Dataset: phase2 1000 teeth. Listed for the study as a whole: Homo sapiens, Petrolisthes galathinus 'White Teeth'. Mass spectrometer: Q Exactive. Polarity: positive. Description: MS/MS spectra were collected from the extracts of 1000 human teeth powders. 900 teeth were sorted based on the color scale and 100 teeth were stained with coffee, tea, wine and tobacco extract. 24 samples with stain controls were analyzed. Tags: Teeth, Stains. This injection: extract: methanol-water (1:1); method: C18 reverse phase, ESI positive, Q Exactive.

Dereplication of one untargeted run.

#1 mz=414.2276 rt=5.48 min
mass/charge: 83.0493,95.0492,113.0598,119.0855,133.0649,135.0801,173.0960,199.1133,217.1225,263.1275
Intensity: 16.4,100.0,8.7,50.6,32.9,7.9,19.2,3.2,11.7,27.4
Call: Ion formula C24H32NO5+; adduct and structure open.
Peaks: 83.0493 = C5H7O+; 95.0492 = C6H7O+; 113.0598 = C6H9O2+; 119.0855 = C9H11+; 133.0649 = C9H9O+; 135.0801 = C9H11O+; 173.0960 = C12H13O+; 217.1225 = C14H17O2+; 263.1275 = C15H19O4+

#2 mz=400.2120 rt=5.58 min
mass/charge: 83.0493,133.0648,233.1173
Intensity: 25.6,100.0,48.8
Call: C23H30NO5+; most likely C23H26O5 as [M+NH4]+. No structure assigned. Class: Benzene and substituted derivatives.
Peaks: 83.0493 = C5H7O+; 133.0648 = C9H9O+; 233.1173 = C14H17O3+

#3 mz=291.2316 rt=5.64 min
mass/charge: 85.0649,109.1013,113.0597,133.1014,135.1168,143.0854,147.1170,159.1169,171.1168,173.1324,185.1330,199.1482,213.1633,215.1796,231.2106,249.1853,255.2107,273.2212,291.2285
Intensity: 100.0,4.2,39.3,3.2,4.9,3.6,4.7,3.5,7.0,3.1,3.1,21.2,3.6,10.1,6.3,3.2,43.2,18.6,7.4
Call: Ion formula C19H31O2+; adduct and structure open.
Peaks: 85.0649 = C5H9O+; 109.1013 = C8H13+; 113.0597 = C6H9O2+; 135.1168 = C10H15+; 147.1170 = C11H15+; 215.1796 = C16H23+ (loss of C3H8O2); 231.2106 = C17H27+ (loss of C2H4O2); 255.2107 = C19H27+ (loss of 2 H2O); 273.2212 = C19H29O+ (loss of H2O); 291.2285 = precursor

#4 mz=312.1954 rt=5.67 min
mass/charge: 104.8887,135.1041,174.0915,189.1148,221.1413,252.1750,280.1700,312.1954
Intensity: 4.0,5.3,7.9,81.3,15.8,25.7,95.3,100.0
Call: Ion formula probably C20H26NO2+.
Peaks: 174.0915 = C11H12NO+; 189.1148 = C12H15NO+•; 252.1750 = C18H22N+ (loss of C2H4O2); 280.1700 = C19H22NO+ (loss of CH4O); 312.1954 = precursor

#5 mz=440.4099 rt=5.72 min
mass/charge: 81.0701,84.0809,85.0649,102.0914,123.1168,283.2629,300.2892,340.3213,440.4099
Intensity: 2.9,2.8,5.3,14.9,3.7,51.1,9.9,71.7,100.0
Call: C27H54NO3+; most likely C27H53NO3 as [M+H]+. No structure assigned. Class: Fatty Acyls.
Chance of each structure for C27H53NO3 [M+H]+: CCCCCCCCCCCCCCCC(=O)OCCN1C(C)(C)CC(O)CC1(C)C (in silico) 20%; none of these 80%
Peaks: 81.0701 = C6H9+; 85.0649 = C5H9O+; 102.0914 = C5H12NO+; 123.1168 = C9H15+; 283.2629 = C18H35O2+; 300.2892 = C18H38NO2+; 340.3213 = C21H42NO2+; 440.4099 = precursor

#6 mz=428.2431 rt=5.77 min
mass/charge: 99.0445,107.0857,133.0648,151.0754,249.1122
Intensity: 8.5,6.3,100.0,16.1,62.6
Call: Ion formula probably C25H34NO5+.
Peaks: 99.0445 = C5H7O2+; 107.0857 = C8H11+; 133.0648 = C9H9O+; 151.0754 = C9H11O2+; 249.1122 = C14H17O4+

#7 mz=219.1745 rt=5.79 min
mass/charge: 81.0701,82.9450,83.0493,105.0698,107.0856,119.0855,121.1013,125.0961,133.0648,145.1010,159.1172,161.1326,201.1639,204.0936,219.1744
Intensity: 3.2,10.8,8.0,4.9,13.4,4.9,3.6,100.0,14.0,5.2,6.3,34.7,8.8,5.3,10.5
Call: C15H23O+; most likely C15H22O as [M+H]+. No structure assigned.
Chance of each structure for C15H22O [M+H]+: Curlone, C=C1C=CC(C(C)CC(=O)C=C(C)C)CC1 14%; none of these 86%
Peaks: 83.0493 = C5H7O+; 105.0698 = C8H9+; 107.0856 = C8H11+; 119.0855 = C9H11+; 125.0961 = C8H13O+ (loss of C7H10); 133.0648 = C9H9O+ (loss of C6H14); 145.1010 = C11H13+ (loss of C4H10O); 159.1172 = C12H15+ (loss of C3H8O); 161.1326 = C12H17+ (loss of C3H6O); 201.1639 = C15H21+ (loss of H2O); 219.1744 = precursor

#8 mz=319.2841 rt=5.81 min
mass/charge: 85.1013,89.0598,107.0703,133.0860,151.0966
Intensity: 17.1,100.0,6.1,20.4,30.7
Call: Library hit: Triethylene Glycol Monododecyl Ether; C18H38O4; [M+H]+; CCCCCCCCCCCCOCCOCCOCCO. Branching and double-bond position are not determined by this spectrum.
Peaks: 85.1013 = C6H13+; 107.0703 = C4H11O3+; 151.0966 = C6H15O4+

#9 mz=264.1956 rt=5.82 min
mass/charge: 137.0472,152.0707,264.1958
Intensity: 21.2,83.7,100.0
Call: C16H26NO2+; most likely C16H25NO2 as [M+H]+. No structure assigned. Class: Benzene and substituted derivatives.
Chance of each structure for C16H25NO2 [M+H]+: 2-ethylhexyl 4-(methylamino)benzoate, CCCCC(CC)COC(=O)c1ccc(NC)cc1 30%; octan-2-yl 4-(methylamino)benzoate, CCCCCCC(C)OC(=O)c1ccc(NC)cc1 8%; none of these 62%
Peaks: 137.0472 = C7H7NO2+•; 152.0707 = C8H10NO2+; 264.1958 = precursor

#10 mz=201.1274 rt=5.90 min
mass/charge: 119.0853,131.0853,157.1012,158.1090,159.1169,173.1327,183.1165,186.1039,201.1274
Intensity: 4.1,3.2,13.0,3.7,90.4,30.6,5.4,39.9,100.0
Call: Ion formula C14H17O+; adduct and structure open.
Peaks: 119.0853 = C9H11+ (loss of C5H6O); 157.1012 = C12H13+ (loss of C2H4O); 159.1169 = C12H15+ (loss of C2H2O); 173.1327 = C13H17+ (loss of CO); 183.1165 = C14H15+ (loss of H2O); 186.1039 = C13H14O+•; 201.1274 = precursor

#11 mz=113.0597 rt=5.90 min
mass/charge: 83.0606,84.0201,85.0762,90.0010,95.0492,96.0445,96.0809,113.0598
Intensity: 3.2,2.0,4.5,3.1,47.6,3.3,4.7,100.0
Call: C6H9O2+; most likely C6H8O2 as [M+H]+. No structure assigned.
Chance of each structure for C6H8O2 [M+H]+: 1,2-Cyclohexanedione, O=C1CCCCC1=O 19%; 3-Methyl-1,2-cyclopentanedione, CC1CCC(=O)C1=O 7%; 2,5-Dimethylfuran-3(2H)-one, CC1=CC(=O)C(C)O1 4%; none of these 70%
Peaks: 95.0492 = C6H7O+ (loss of H2O); 113.0598 = precursor

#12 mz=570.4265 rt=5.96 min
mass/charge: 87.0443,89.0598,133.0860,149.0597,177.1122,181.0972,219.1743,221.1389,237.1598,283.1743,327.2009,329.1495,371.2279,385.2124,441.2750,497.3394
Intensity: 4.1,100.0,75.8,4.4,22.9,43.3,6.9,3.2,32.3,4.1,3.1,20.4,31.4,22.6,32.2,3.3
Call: Antioxidant 1024, CC(C)(C)c1cc(CCC(=O)NNC(=O)CCc2cc(C(C)(C)C)c(O)c(C(C)(C)C)c2)cc(C(C)(C)C)c1O; C34H52N2O4, [M+NH4]+. No standard was run.
Chance of each structure for C34H52N2O4 [M+NH4]+: Antioxidant 1024, CC(C)(C)c1cc(CCC(=O)NNC(=O)CCc2cc(C(C)(C)C)c(O)c(C(C)(C)C)c2)cc(C(C)(C)C)c1O 92%; none of these 8%
Peaks: 87.0443 = C4H7O2+; 149.0597 = C9H9O2+; 181.0972 = C9H13N2O2+; 219.1743 = C15H23O+ from *Cc1cc(C(C)(C)C)c(O)c(C(C)(C)C)c1; 237.1598 = C13H21N2O2+; 329.1495 = C18H21N2O4+; 385.2124 = C22H29N2O4+; 441.2750 = C26H37N2O4+

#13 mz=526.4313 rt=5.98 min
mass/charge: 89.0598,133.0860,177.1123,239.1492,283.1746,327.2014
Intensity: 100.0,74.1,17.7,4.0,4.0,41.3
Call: C27H60NO8+; most likely C27H56O8 as [M+NH4]+. No structure assigned.
Chance of each structure for C27H56O8 [M+NH4]+: CCCCCCCCCCCCCOCCOCCOCCOCCOCCOCCOCCO 19%; CCCCCCCCCCCC(C)OCCOCCOCCOCCOCCOCCOCCO (in silico) 10%; none of these 71%
Peaks: 239.1492 = C10H23O6+; 283.1746 = C12H27O7+; 327.2014 = C14H31O8+

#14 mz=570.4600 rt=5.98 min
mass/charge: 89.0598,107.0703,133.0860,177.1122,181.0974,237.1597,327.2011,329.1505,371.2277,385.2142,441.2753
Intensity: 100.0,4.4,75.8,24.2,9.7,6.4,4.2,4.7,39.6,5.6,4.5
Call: C29H64NO9+; most likely C29H60O9 as [M+NH4]+. No structure assigned.
Chance of each structure for C29H60O9 [M+NH4]+: CCCCCCCCCCCC(C)OCCOCCOCCOCCOCCOCCOCCOCCO 26%; CCCCCCCCCCCCCOCCOCCOCCOCCOCCOCCOCCOCCO 14%; CCCCCCCCCCC(CC)OCCOCCOCCOCCOCCOCCOCCOCCO (in silico) 4%; CCCCCCC(CCCCCC)OCCOCCOCCOCCOCCOCCOCCOCCO (in silico) 3%; none of these 53%
Peaks: 89.0598 = C4H9O2+; 107.0703 = C4H11O3+; 133.0860 = C6H13O3+; 177.1122 = C8H17O4+; 327.2011 = C14H31O8+; 371.2277 = C16H35O9+

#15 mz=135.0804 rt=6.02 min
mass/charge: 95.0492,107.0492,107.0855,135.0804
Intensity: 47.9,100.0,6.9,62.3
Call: Ion formula C9H11O+; adduct and structure open. Class: Phenol ethers.
Peaks: 95.0492 = C6H7O+ (loss of C3H4); 107.0492 = C7H7O+ (loss of C2H4); 107.0855 = C8H11+ (loss of CO); 135.0804 = precursor

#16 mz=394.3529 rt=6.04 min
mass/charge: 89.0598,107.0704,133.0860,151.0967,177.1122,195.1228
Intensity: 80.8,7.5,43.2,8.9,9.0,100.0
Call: C21H48NO5+; most likely C21H44O5 as [M+NH4]+. No structure assigned.
Chance of each structure for C21H44O5 [M+NH4]+: 2-[2-[2-(2-tridecoxyethoxy)ethoxy]ethoxy]ethanol, CCCCCCCCCCCCCOCCOCCOCCOCCO 13%; 2-[2-[2-(2-tridecan-7-yloxyethoxy)ethoxy]ethoxy]ethanol, CCCCCCC(CCCCCC)OCCOCCOCCOCCO 6%; CCCCCCCCCCCC(C)OCCOCCOCCOCCO (in silico) 4%; none of these 77%
Peaks: 107.0704 = C4H11O3+; 151.0967 = C6H15O4+; 195.1228 = C8H19O5+

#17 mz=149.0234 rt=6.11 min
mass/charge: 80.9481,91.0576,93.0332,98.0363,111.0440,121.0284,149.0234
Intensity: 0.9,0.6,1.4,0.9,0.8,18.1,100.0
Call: Ion formula C8H5O3+; adduct and structure open.
Peaks: 93.0332 = C6H5O+ (loss of C2O2); 121.0284 = C7H5O2+ (loss of CO); 149.0234 = precursor

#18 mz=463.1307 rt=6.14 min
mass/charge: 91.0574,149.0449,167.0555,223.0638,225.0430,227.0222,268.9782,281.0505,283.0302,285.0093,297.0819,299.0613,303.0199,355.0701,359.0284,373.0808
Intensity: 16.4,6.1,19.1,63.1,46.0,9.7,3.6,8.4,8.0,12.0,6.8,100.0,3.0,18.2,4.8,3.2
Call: Ion formula C23H22F3N2O3S+; adduct and structure open.
Peaks: 91.0574 = C4H11S+; 297.0819 = C20H10FN2+; 299.0613 = C16H13NO3S+•; 359.0284 = C17H9F2N2O3S+
